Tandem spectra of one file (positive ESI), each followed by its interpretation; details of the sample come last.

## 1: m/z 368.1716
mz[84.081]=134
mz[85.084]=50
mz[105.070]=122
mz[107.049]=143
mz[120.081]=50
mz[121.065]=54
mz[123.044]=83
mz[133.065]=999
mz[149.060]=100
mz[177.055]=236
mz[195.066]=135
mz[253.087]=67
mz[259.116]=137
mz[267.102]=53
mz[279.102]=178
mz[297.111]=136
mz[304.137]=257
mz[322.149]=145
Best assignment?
Ion C18H26NO7+, likely [M+NH4]+ of C18H22O7; structure open. (p = 0.96). RT 3.6 min.
Annotated peaks: m/z 105.070 C8H9+; m/z 107.049 C7H7O+; m/z 121.065 C8H9O+; m/z 123.044 C7H7O2+; m/z 133.065 C9H9O+; m/z 149.060 C9H9O2+; m/z 177.055 C10H9O3+; m/z 195.066 C10H11O4+; m/z 253.087 C16H13O3+; m/z 267.102 C17H15O3+; m/z 279.102 C18H15O3+; m/z 297.111 C18H17O4+
Ranked candidates for C18H22O7 [M+NH4]+: Oc1ccc(C(O)C(O)COCC(O)C(O)c2ccc(O)cc2)cc1: 0.21; OCC(O)C(O)c1ccc(OC(CO)C(O)c2ccccc2)c(O)c1 (in silico): 0.03; none of these: 0.76

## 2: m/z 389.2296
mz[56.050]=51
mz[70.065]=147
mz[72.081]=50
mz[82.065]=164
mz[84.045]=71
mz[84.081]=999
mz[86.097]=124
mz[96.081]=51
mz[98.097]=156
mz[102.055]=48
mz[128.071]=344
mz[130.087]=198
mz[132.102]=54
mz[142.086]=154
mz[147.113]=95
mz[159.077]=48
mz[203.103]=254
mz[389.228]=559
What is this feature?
Ion C18H33N2O7+, likely [M+H]+ of C18H32N2O7; structure open. Likely class: Carboxylic acids and derivatives. (p = 0.93). RT 3.5 min.
Annotated peaks: m/z 56.050 C3H6N+; m/z 70.065 C4H8N+; m/z 72.081 C4H10N+; m/z 82.065 C5H8N+; m/z 84.045 C4H6NO+; m/z 84.081 C5H10N+; m/z 86.097 C5H12N+; m/z 96.081 C6H10N+; m/z 98.097 C6H12N+; m/z 102.055 C4H8NO2+; m/z 128.071 C6H10NO2+; m/z 130.087 C6H12NO2+; m/z 132.102 C6H14NO2+; m/z 142.086 C7H12NO2+; m/z 147.113 C6H15N2O2+; m/z 159.077 C6H11N2O3+; m/z 203.103 C8H15N2O4+; m/z 389.228 C18H33N2O7+ precursor

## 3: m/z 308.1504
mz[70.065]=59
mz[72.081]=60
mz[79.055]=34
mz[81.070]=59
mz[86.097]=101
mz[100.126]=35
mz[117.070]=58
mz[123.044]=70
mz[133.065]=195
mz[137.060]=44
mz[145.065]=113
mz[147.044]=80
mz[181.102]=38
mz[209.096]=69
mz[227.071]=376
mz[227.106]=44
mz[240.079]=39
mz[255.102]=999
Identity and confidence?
Ion C16H22NO5+, likely [M+NH4]+ of C16H18O5; structure open. (p = 0.94). RT 3.5 min.
Annotated peaks: m/z 81.070 C6H9+; m/z 117.070 C9H9+; m/z 123.044 C7H7O2+; m/z 133.065 C9H9O+; m/z 137.060 C8H9O2+; m/z 145.065 C10H9O+; m/z 147.044 C9H7O2+; m/z 209.096 C15H13O+; m/z 227.071 C14H11O3+; m/z 227.106 C15H15O2+; m/z 255.102 C16H15O3+

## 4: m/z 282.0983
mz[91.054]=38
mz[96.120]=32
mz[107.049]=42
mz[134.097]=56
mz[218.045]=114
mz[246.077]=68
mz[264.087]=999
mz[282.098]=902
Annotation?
Best ion formula, uncertain: C13H16NO6+. (p = 0.72). RT 3.7 min.
Annotated peaks: m/z 107.049 C7H7O+; m/z 134.097 C9H12N+; m/z 218.045 C11H8NO4+; m/z 246.077 C13H12NO4+; m/z 264.087 C13H14NO5+; m/z 282.098 C13H16NO6+ precursor

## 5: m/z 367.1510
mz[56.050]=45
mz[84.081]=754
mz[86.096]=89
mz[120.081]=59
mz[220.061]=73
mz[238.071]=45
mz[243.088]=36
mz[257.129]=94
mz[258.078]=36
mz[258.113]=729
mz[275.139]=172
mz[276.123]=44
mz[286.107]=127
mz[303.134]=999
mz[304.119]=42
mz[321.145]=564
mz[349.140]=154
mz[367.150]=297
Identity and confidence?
Ion C17H23N2O7+, likely [M+H]+ of C17H22N2O7; structure open. Likely class: Carboxylic acids and derivatives. (p = 0.96). RT 3.6 min.
Annotated peaks: m/z 56.050 C3H6N+; m/z 84.081 C5H10N+; m/z 86.096 C5H12N+; m/z 120.081 C8H10N+; m/z 220.061 C11H10NO4+; m/z 238.071 C11H12NO5+; m/z 257.129 C15H17N2O2+; m/z 258.113 C15H16NO3+; m/z 275.139 C15H19N2O3+; m/z 276.123 C15H18NO4+; m/z 286.107 C16H16NO4+; m/z 303.134 C16H19N2O4+; m/z 304.119 C16H18NO5+; m/z 321.145 C16H21N2O5+; m/z 349.140 C17H21N2O6+; m/z 367.150 C17H23N2O7+ precursor

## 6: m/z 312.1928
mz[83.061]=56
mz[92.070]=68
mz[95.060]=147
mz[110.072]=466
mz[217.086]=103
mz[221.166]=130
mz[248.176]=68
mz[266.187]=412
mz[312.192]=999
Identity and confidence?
Ion C15H26N3O4+, likely [M+H]+ of C15H25N3O4; structure open. Likely class: Carboxylic acids and derivatives. (p = 0.95). RT 3.6 min.
Annotated peaks: m/z 83.061 C4H7N2+; m/z 92.070 C3H10NO2+; m/z 95.060 C5H7N2+; m/z 110.072 C5H8N3+; m/z 221.166 C13H21N2O+; m/z 248.176 C14H22N3O+; m/z 266.187 C14H24N3O2+; m/z 312.192 C15H26N3O4+ precursor
Ranked candidates for C15H25N3O4 [M+H]+: CCCCCC1OC(O)CC1n1cnc(CC(N)C(=O)O)c1: 0.10; O=C(CCCCCCCCO)NC(Cc1cnc[nH]1)C(=O)O (in silico): 0.08; CCCCCCCC(O)C(=O)NC(Cc1cnc[nH]1)C(=O)O (in silico): 0.03; none of these: 0.79

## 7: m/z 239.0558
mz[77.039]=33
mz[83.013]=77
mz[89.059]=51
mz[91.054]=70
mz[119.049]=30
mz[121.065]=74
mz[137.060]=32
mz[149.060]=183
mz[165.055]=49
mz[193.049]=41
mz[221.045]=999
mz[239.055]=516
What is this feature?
Ion C11H11O6+, likely [M+H]+ of C11H10O6; structure open. (p = 0.98). RT 3.8 min.
Annotated peaks: m/z 83.013 C4H3O2+; m/z 91.054 C7H7+; m/z 121.065 C8H9O+; m/z 149.060 C9H9O2+; m/z 165.055 C9H9O3+; m/z 193.049 C10H9O4+; m/z 221.045 C11H9O5+; m/z 239.055 C11H11O6+ precursor

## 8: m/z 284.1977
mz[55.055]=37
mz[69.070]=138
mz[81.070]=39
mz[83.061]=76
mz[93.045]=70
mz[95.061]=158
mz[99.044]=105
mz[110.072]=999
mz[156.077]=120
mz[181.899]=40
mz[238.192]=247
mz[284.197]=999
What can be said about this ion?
Ion C14H26N3O3+, likely [M+H]+ of C14H25N3O3; structure open. Likely class: Carboxylic acids and derivatives. (p = 0.95). RT 3.5 min.
Annotated peaks: m/z 69.070 C5H9+; m/z 83.061 C4H7N2+; m/z 93.045 C5H5N2+; m/z 95.061 C5H7N2+; m/z 99.044 C5H7O2+; m/z 110.072 C5H8N3+; m/z 156.077 C6H10N3O2+; m/z 238.192 C13H24N3O+; m/z 284.197 C14H26N3O3+ precursor

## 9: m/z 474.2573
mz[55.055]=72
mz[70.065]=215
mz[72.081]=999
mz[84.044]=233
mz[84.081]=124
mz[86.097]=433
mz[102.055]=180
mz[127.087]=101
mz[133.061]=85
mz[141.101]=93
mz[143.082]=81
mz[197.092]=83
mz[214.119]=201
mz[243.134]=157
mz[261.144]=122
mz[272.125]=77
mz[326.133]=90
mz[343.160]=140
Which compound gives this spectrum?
Ion C20H36N5O8+, likely [M+H]+ of C20H35N5O8; structure open. (p = 0.96). RT 3.6 min.
Annotated peaks: m/z 55.055 C4H7+; m/z 70.065 C4H8N+; m/z 72.081 C4H10N+; m/z 84.044 C4H6NO+; m/z 84.081 C5H10N+; m/z 86.097 C5H12N+; m/z 102.055 C4H8NO2+; m/z 127.087 C6H11N2O+; m/z 133.061 C4H9N2O3+; m/z 143.082 C6H11N2O2+; m/z 197.092 C9H13N2O3+; m/z 214.119 C9H16N3O3+; m/z 243.134 C11H19N2O4+; m/z 261.144 C11H21N2O5+; m/z 272.125 C11H18N3O5+; m/z 343.160 C14H23N4O6+

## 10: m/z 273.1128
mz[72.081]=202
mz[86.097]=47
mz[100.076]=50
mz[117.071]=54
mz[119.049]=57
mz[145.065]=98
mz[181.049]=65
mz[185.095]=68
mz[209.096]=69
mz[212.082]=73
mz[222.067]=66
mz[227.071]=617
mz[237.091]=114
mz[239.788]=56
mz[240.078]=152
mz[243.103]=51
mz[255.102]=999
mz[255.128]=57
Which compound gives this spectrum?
Ion C16H17O4+, likely [M+H]+ of C16H16O4; structure open. (p = 0.93). RT 3.5 min.
Annotated peaks: m/z 117.071 C9H9+; m/z 119.049 C8H7O+; m/z 145.065 C10H9O+; m/z 185.095 C13H13O+; m/z 209.096 C15H13O+; m/z 227.071 C14H11O3+; m/z 237.091 C16H13O2+; m/z 240.078 C15H12O3+•; m/z 255.102 C16H15O3+

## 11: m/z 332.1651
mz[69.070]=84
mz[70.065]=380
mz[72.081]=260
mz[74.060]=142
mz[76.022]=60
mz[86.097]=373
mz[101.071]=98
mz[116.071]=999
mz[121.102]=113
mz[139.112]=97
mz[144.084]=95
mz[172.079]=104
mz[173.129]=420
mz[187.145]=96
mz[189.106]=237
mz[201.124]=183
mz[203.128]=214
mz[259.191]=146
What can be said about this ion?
Ion C14H26N3O4S+, likely [M+H]+ of C14H25N3O4S; structure open. Likely class: Carboxylic acids and derivatives. (p = 0.96). RT 3.7 min.
Annotated peaks: m/z 69.070 C5H9+; m/z 70.065 C4H8N+; m/z 72.081 C4H10N+; m/z 74.060 C3H8NO+; m/z 76.022 C2H6NS+; m/z 86.097 C5H12N+; m/z 101.071 C4H9N2O+; m/z 116.071 C5H10NO2+; m/z 121.102 C9H13+; m/z 139.112 C9H15O+; m/z 144.084 C7H14NS+; m/z 172.079 C8H14NOS+; m/z 173.129 C8H17N2O2+; m/z 187.145 C9H19N2O2+; m/z 189.106 C8H17N2OS+; m/z 201.124 C9H17N2O3+; m/z 203.128 C10H19O4+
Ranked candidates for C14H25N3O4S [M+H]+: Cys-Ile-Pro, CCC(C)C(NC(=O)C(N)CS)C(=O)N1CCCC1C(=O)O: 0.27; none of these: 0.73

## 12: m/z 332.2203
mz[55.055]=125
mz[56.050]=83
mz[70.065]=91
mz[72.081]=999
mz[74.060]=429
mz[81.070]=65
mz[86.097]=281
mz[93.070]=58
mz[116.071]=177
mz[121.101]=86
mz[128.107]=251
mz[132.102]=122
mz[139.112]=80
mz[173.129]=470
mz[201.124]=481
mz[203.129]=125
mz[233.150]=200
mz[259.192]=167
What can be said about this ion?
Ion C15H30N3O5+, likely [M+H]+ of C15H29N3O5; structure open. (p = 0.97). RT 3.9 min.
Annotated peaks: m/z 55.055 C4H7+; m/z 56.050 C3H6N+; m/z 70.065 C4H8N+; m/z 72.081 C4H10N+; m/z 74.060 C3H8NO+; m/z 81.070 C6H9+; m/z 86.097 C5H12N+; m/z 93.070 C7H9+; m/z 116.071 C5H10NO2+; m/z 121.101 C9H13+; m/z 128.107 C7H14NO+; m/z 132.102 C6H14NO2+; m/z 139.112 C9H15O+; m/z 173.129 C8H17N2O2+; m/z 201.124 C9H17N2O3+; m/z 233.150 C10H21N2O4+; m/z 259.192 C14H27O4+
Ranked candidates for C15H29N3O5 [M+H]+: Thr-Val-Ile, CCC(C)C(NC(=O)C(NC(=O)C(N)C(C)O)C(C)C)C(=O)O: 0.21; Thr-Val-Leu, CC(C)CC(NC(=O)C(NC(=O)C(N)C(C)O)C(C)C)C(=O)O: 0.17; none of these: 0.62

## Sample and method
Organism: Mus musculus
Instrument: Q Exactive
Title: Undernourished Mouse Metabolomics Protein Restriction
